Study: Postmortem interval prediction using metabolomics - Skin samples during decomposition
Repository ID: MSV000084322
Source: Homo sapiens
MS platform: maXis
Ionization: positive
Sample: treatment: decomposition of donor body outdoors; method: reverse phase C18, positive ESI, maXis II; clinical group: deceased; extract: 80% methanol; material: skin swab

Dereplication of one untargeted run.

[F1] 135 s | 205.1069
strong (>30%): 187.097 [C9H15O4+ loss of H2O] 151.076 [C9H11O2+ loss of 3 H2O] 169.087 [C9H13O3+ loss of 2 H2O]
medium (5-30%): 123.084 144.076 145.143 191.021 186.143 188.092
Ion formula C9H17O5+; adduct and structure open. This ion alone may not settle the call.

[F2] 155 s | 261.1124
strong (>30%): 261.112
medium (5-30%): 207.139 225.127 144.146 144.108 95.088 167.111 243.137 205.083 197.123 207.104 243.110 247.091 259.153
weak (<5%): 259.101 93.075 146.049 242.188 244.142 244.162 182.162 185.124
No annotation.

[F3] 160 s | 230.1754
strong (>30%): 230.175 [precursor] 184.170 [C11H22NO+ loss of CH2O2]
medium (5-30%): 185.174
weak (<5%): 166.159 [C11H20N+ loss of CH2O2 + H2O]
Ion C12H24NO3+, likely [M+H]+ of C12H23NO3; structure open. Likely class: Carboxylic acids and derivatives.

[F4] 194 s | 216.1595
strong (>30%): 100.077 [C5H10NO+] 216.159 [precursor] 198.150 [C11H20NO2+ loss of H2O]
medium (5-30%): 170.154 [C10H20NO+ loss of CH2O2] 199.154 199.137 197.116 101.082 100.042 151.118
weak (<5%): 179.091
Ion C11H22NO3+, likely [M+H]+ of C11H21NO3; structure open.

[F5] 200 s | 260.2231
strong (>30%): 260.222 [precursor]
medium (5-30%): 200.201 [C12H26NO+ loss of C2H4O2] 242.212 [C14H28NO2+ loss of H2O] 182.187
weak (<5%): 227.130 201.206 102.055 [C4H8NO2+] 158.117 [C8H16NO2+] 243.218 243.159 183.197 191.101 243.135
Ion C14H30NO3+, likely [M+H]+ of C14H29NO3; structure open.

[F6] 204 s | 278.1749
strong (>30%): 232.169 [C15H22NO+ loss of CH2O2] 278.175 [precursor]
medium (5-30%): 233.176 214.156
Ion C16H24NO3+, likely [M+H]+ of C16H23NO3; structure open. Likely class: Carboxylic acids and derivatives.
Structure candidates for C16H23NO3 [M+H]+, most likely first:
  CCCCCC(=O)CNC(Cc1ccccc1)C(=O)O (in silico) 18%
  none of these 82%

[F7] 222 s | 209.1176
strong (>30%): 163.111 [C11H15O+ loss of CH2O2] 135.118 [C10H15+ loss of C2H2O3] 181.125 95.085 [C7H11+]
medium (5-30%): 149.059 [C9H9O2+ loss of C3H8O] 121.102 [C9H13+ loss of C3H4O3] 105.035 [C7H5O+] 145.103 [C11H13+ loss of CH2O2 + H2O] 93.065 209.115 121.066 [C8H9O+ loss of C4H8O2] 91.053 [C7H7+] 107.087 [C8H11+] 97.028 [C5H5O2+] 164.103 136.125 119.084 95.049 [C6H7O+] 193.099 107.071 [C4H11O3+] 193.122 99.046
Ion formula C12H17O3+; adduct and structure open.

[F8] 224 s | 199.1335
strong (>30%): 85.030 [C4H5O2+] 181.121 [C11H17O2+ loss of H2O] 199.132 [precursor] 153.129 [C10H17O+ loss of CH2O2]
medium (5-30%): 139.114 182.129 135.119 85.007 154.130
weak (<5%): 163.096 163.114 86.038 97.066 [C6H9O+] 121.094 123.078
Ion C11H19O3+, likely [M+H]+ of C11H18O3; structure open.
Structure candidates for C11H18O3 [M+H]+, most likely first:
  4-(4-methylcyclohexyl)-4-oxobutanoic acid, CC1CCC(C(=O)CCC(=O)O)CC1 13%
  2-hexyl-6-methyl-1,3-dioxin-4-one, CCCCCCC1OC(=O)C=C(C)O1 7%
  CCCCCC(=O)CC1CCC(=O)O1 (in silico) 3%
  none of these 77%

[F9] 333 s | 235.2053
strong (>30%): 235.207 [precursor]
medium (5-30%): 217.196 [C16H25+ loss of H2O] 218.199 137.132 [C10H17+ loss of C6H10O] 95.086 [C7H11+]
weak (<5%): 135.120 133.103 109.100 [C8H13+] 161.128 189.142 91.058 151.145 135.096 119.084 [C9H11+] 135.082 [C9H11O+] 119.060 163.151 97.069 177.166 [C13H21+ loss of C3H6O] 111.083 121.098 137.097 [C9H13O+ loss of C7H14]
Ion formula C16H27O+; adduct and structure open.

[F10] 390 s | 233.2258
strong (>30%): 233.227 [precursor]
medium (5-30%): 135.117 [C10H15+ loss of C7H14] 121.102 [C9H13+] 123.123 93.071 [C7H9+] 95.076 107.088
weak (<5%): 95.090 151.145 187.143 91.060 96.090 150.133 99.118 [C7H15+] 177.145 81.069 [C6H9+] 97.107 137.127 151.086 214.158 178.161 149.141
Ion formula C17H29+; adduct and structure open.

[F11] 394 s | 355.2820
strong (>30%): 355.281 [precursor] 279.232 [C18H31O2+ loss of C3H8O2] 337.270 [C21H37O3+ loss of H2O] 213.148 [C12H21O3+]
medium (5-30%): 227.164 [C13H23O3+] 336.323 338.276 95.081 280.241 228.170 151.150 [C11H19+] 233.232 261.222 [C18H29O+ loss of C3H10O3] 297.241 [C18H33O3+ loss of C3H6O] 281.244 243.209 [C18H27+] 336.261 107.087 [C8H11+] 353.263 109.107
weak (<5%): 228.137 169.104
Tentative composition C21H39O4+.
